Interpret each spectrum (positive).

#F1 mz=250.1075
84.0809 20 C5H10N+ loss of C8H6O4
121.0284 100 C7H5O2+ loss of C6H11NO2
130.0863 60 C6H12NO2+ loss of C7H4O2
Annotation?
Ion C13H16NO4+, likely [M+H]+ of C13H15NO4; structure open. (p = 0.98). RT = 153 s.
Chance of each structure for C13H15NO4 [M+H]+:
1-(4-hydroxybenzoyl)piperidine-2-carboxylic acid, O=C(O)C1CCCCN1C(=O)c1ccc(O)cc1 0.12
1-(4-hydroxybenzoyl)-2-methylpyrrolidine-2-carboxylic acid, CC1(C(=O)O)CCCN1C(=O)c1ccc(O)cc1 0.05
none of these 0.83

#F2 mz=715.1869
121.0285 69 C7H5O2+
139.0390 11 C7H7O3+
265.0714 13 C13H13O6+
283.0596 52 C16H11O5+
309.0761 4 C18H13O5+
313.0706 100 C17H13O6+
337.0707 39 C19H13O6+
367.0841 21
379.0818 16 C21H15O7+
397.0936 14 C21H17O8+
415.1025 25 C21H19O9+
433.1143 22 C21H21O10+
Which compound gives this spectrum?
Ion C34H35O17+, likely [M+H]+ of C34H34O17; structure open. (p = 0.99). RT = 152 s.
Chance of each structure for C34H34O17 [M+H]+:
O=C(OCC1OC(OC2C(c3c(O)cc4oc(-c5ccc(O)cc5)cc(=O)c4c3O)OC(CO)C(O)C2O)C(O)C(O)C1O)c1ccc(O)cc1 (in silico) 0.15
O=C(OCC1OC(Oc2cc3oc(-c4ccc(O)cc4)cc(=O)c3c(O)c2C2OC(CO)C(O)C(O)C2O)C(O)C(O)C1O)c1ccc(O)cc1 (in silico) 0.06
none of these 0.79

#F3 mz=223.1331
81.0702 4 C6H9+ loss of C7H10O3
87.0442 25 C4H7O2+ loss of C9H12O
91.0543 5 C7H7+ loss of C6H12O3
93.0700 9 C7H9+ loss of C6H10O3
105.0700 4 C8H9+ loss of C5H10O3
107.0855 4 C8H11+ loss of C5H8O3
109.0649 29 C7H9O+ loss of C6H10O2
109.1012 4 C8H13+ loss of C5H6O3
119.0860 6 C9H11+ loss of C4H8O3
121.0648 42 C8H9O+ loss of C5H10O2
121.1012 7 C9H13+ loss of C4H6O3
137.0962 100 C9H13O+ loss of C4H6O2
149.0599 8 C9H9O2+ loss of C4H10O
149.0964 7 C10H13O+ loss of C3H6O2
159.1165 5 C12H15+ loss of CH2O2 + H2O
163.1116 7 C11H15O+ loss of C2H4O2
177.1274 7 C12H17O+ loss of CH2O2
205.1218 4 C13H17O2+ loss of H2O
223.1333 19 precursor
Best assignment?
Composition C13H19O3+; not identified further. (p = 1.00). RT = 157 s

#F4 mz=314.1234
107.0492 100 C7H7O+
133.0648 93 C9H9O+ loss of C5H11NO6
147.0805 8 C10H11O+ loss of C4H9NO6
175.0755 44 C11H11O2+ loss of C3H9NO5
193.0861 24 C11H13O3+ loss of C3H7NO4
Best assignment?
Composition C14H20NO7+; not identified further. (p = 0.94). RT = 156 s

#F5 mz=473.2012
121.1020 4 C9H13+
123.0441 7 C7H7O2+
127.0388 8 C6H7O3+
133.1009 37 C10H13+
137.0604 12 C8H9O2+
137.0963 22 C9H13O+
139.1118 6 C9H15O+
147.1168 5 C11H15+
161.1325 12 C12H17+
171.1169 15 C13H15+
177.0553 14 C10H9O3+
189.1277 46 C13H17O+
207.0656 15 C11H11O4+
207.1382 100 C13H19O2+
225.1485 21 C13H21O3+
473.1958 7
What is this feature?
Ion C22H33O11+, likely [M+H]+ of C22H32O11; structure open. (p = 0.91). RT = 151 s

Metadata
Species: Cucumis melo (melon)
Instrument: Q Exactive
Treatment: co-inoculation Pseudomonas chlororaphis 1606 + Bacillus subtilis triple mutant
Material: leaves
Time: 5 days
Title: bacterized leaves
